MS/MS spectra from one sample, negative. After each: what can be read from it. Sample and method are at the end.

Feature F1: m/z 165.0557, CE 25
165.0556; 0.465 "precursor"
147.0450; 1.000 "C9H7O2- (loss of H2O)"
119.0500; 0.344 "C8H7O- (loss of CH2O2)"
72.9927; 0.183 "C2HO3- (loss of C7H8)"
Interpretation: The ion is C9H9O3-. Confidence 1.00. RT = 855 s

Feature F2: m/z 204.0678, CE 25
204.0665; 1.000 "precursor"
202.1011; 0.048
202.0788; 0.500
186.0560; 0.255 "C11H8NO2- (loss of H2O)"
158.0612; 0.750 "C10H8NO- (loss of CH2O2)"
142.0661; 0.233 "C10H8N- (loss of CH2O3)"
130.0661; 0.164 "C9H8N- (loss of C2H2O3)"
128.0504; 0.106 "C9H6N- (loss of C2H4O3)"
116.0504; 0.208 "C8H6N- (loss of C3H4O3)"
72.9928; 0.098 "C2HO3-"
Interpretation: The ion is C11H10NO3-. Class: Indoles and derivatives. Confidence 0.92. RT = 865 s

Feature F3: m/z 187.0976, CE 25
187.0976; 0.763 "precursor"
125.0970; 1.000 "C8H13O- (loss of CH2O3)"
123.0814; 0.065 "C8H11O- (loss of CH2O2 + H2O)"
97.0656; 0.083 "C6H9O- (loss of C3H6O3)"
Interpretation: Level 2: Azelaic acid | C9H16O4 | [M-H]- | C(CCCCCCC(=O)O)C(=O)O Lipid shorthand: FA 9:1;O2. RT = 884 s

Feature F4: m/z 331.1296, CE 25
255.1143; 0.165 "C15H15N2O2- (loss of C2H4O3)"
240.0906; 0.041
202.1073; 0.043
202.1010; 0.100
202.0788; 1.000
202.0499; 0.076 "C11H8NO3-"
202.0447; 0.049
Interpretation: Formula only (level 4): C17H20N2O5, [M-H]-. RT = 898 s

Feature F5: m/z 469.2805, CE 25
424.2789; 0.196
423.2755; 1.000 "C24H39O6- (loss of CH2O2)"
202.0788; 0.251
Interpretation: The ion is C25H41O8-. Confidence 0.98. RT = 923 s

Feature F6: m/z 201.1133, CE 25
201.1134; 1.000 "precursor"
183.1026; 0.167 "C10H15O3- (loss of H2O)"
139.1126; 0.994 "C9H15O- (loss of CH2O3)"
Interpretation: Likely formula C10H18O4 ([M-H]-, ion C10H17O4-). Confidence 0.89. RT = 936 s.
Candidates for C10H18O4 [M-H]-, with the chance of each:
  Sebacic acid, O=C(O)CCCCCCCCC(=O)O: 0.15
  not listed: 0.85

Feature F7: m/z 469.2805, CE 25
424.2790; 0.190
423.2755; 1.000 "C24H39O6- (loss of CH2O2)"
202.0788; 0.344
Interpretation: The ion is C25H41O8-. Confidence 0.98. RT = 961 s

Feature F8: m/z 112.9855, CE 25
112.9853; 0.100 "precursor"
68.9953; 1.000 "CF3- (loss of CO2)"
Interpretation: Likely formula C2HF3O2 ([M-H]-, ion C2F3O2-). Class: Carboxylic acids and derivatives. Confidence 0.98. RT = 967 s.
Candidates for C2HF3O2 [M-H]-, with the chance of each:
  Trifluoroacetic acid, O=C(O)C(F)(F)F: 0.49
  2,2-difluoro-2-hydroxyacetyl fluoride, O=C(F)C(O)(F)F: 0.10
  difluoromethyl carbonofluoridate, O=C(F)OC(F)F: 0.05
  not listed: 0.36

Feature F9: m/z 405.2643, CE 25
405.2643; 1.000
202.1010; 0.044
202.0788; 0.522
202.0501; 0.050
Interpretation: Likely formula C24H38O5 ([M-H]-, ion C24H37O5-). Confidence 0.96. RT = 1032 s.
Candidates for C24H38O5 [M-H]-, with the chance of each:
  7-Ketodeoxycholic acid, CC(CCC(=O)O)C1CCC2C3C(=O)CC4CC(O)CCC4(C)C3CC(O)C12C: 0.18
  not listed: 0.82

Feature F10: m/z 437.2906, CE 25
392.2888; 0.229
391.2855; 1.000 "C24H39O4- (loss of CH2O2)"
202.1079; 0.040
202.1008; 0.047
202.0788; 0.543
Interpretation: The ion is C25H41O6-. Class: Steroids and steroid derivatives. Confidence 0.98. RT = 1214 s

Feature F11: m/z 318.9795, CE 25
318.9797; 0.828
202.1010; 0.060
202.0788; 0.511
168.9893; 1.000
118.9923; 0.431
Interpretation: No confident match or formula. RT = 1231 s

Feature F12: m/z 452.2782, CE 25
256.2364; 0.054
255.2332; 0.385 "C16H31O2-"
202.1074; 0.051
202.1009; 0.110
202.0788; 1.000
196.0378; 0.046 "C5H11NO5P-"
Interpretation: Fragments are those of a lysophosphatidylethanolamine. Mass fits LPE 16:0, C21H44NO7P, as [M-H]-. RT = 1317 s

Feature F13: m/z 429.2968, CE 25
429.2973; 1.000 "precursor"
399.2866; 0.280 "C21H39N2O5- (loss of CH2O)"
202.0788; 0.557
173.0567; 0.253 "C6H9N2O4-"
159.0774; 0.096 "C6H11N2O3-"
141.0668; 0.305 "C6H9N2O2-"
129.0668; 0.122 "C5H9N2O2-"
99.0561; 0.202 "C4H7N2O-"
87.0561; 0.112 "C3H7N2O-"
74.0244; 0.102 "C2H4NO2-"
Interpretation: Likely formula C22H42N2O6 ([M-H]-, ion C22H41N2O6-). Confidence 0.96. RT = 1421 s.
Candidates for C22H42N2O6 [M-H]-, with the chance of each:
  N-3-hydroxy-13-methyl-hexadecanoyl glycyl-serine, CC(C)CCCCCCCCCCCC(O)CC(=O)NCC(=O)NC(CO)C(=O)O: 0.24
  CCCCCCCCCCCCCCC(O)CC(=O)NCC(=O)NC(CO)C(=O)O (in silico): 0.08
  not listed: 0.68

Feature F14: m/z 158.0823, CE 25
158.0822; 1.000 "precursor"
150.9395; 0.150
142.9465; 0.076
114.0921; 0.164 "C6H12NO- (loss of CO2)"
113.0606; 0.099 "C6H9O2- (loss of CH3NO)"
100.0775; 0.068 "C5H10NO- (loss of C2H2O2)"
75.9418; 0.070
Interpretation: Likely formula C7H13NO3 ([M-H]-, ion C7H12NO3-). Confidence 0.95. RT = 2152 s.
Candidates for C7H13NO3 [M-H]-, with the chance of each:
  2-methylbutyrylglycine, CCC(C)C(=O)NCC(=O)O: 0.20
  not listed: 0.80

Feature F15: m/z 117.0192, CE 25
117.0191; 0.462 "precursor"
99.9255; 0.899
99.0084; 0.117 "C4H3O3- (loss of H2O)"
74.0240; 0.050
73.0291; 1.000 "C3H5O2- (loss of CO2)"
62.0342; 0.047
Interpretation: Likely formula C4H6O4 ([M-H]-, ion C4H5O4-). Confidence 0.99. RT = 2299 s.
Candidates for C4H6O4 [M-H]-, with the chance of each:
  Succinic acid, O=C(O)CCC(=O)O: 0.38
  not listed: 0.62

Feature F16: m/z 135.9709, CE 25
135.9708; 1.000 "precursor"
80.9648; 0.114 "HO3S- (loss of C2HNO)"
73.9657; 0.034
69.8849; 0.033
Interpretation: The ion is C2H2NO4S-. Confidence 0.95. RT = 2300 s

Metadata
Organism: Homo sapiens
Acquired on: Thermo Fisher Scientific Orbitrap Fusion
Material: infant stool
Extract: methanol
Clinical group: maternal vitamin D deficient (25-D <20 ng/mL)
Run details: vitamin d status: Low; sample source: Infant Stool MS Ionization; chromatography: Reversed phase; Phenomenex Luna C18 (100 mm x 1 mm, 3-micron, 100 angstrom Pore)
Project: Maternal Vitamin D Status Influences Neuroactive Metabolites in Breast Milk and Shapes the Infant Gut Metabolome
